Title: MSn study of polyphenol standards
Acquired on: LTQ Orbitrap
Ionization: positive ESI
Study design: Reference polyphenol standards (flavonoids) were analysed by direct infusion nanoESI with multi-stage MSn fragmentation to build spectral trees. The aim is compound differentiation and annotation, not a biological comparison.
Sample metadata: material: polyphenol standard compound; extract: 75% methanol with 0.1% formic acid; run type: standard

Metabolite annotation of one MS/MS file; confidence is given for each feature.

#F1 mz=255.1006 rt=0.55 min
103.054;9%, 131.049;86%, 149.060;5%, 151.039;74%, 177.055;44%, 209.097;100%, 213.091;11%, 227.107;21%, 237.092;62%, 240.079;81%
Main product ions: 237.092 C16H13O2+, 227.107 C15H15O2+, 209.097 C15H13O+, 177.055 C10H9O3+, 151.039 C8H7O3+, 131.049 C9H7O+. Putatively 2'-Hydroxy-4'-methoxychalcone (C16H14O3, [M+H]+): COc1ccc(C(=O)C=Cc2ccccc2)c(O)c1 Alternative with the same formula: 7-methoxy-2-phenyl-3,4-dihydro-2H-1-benzopyran-4-one (COc1ccc2c(c1)OC(c1ccccc1)CC2=O).

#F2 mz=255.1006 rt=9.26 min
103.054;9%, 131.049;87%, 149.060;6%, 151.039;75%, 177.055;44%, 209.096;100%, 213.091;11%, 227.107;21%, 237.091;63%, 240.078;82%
Main product ions: 209.096 C15H13O+, 131.049 C9H7O+. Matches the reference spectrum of 2'-Hydroxy-4'-methoxychalcone. Formula C16H14O3, ion [M+H]+, structure COc1ccc(C(=O)C=Cc2ccccc2)c(O)c1. The isomer 7-methoxy-2-phenyl-3,4-dihydro-2H-1-benzopyran-4-one (COc1ccc2c(c1)OC(c1ccccc1)CC2=O) fits about as well.
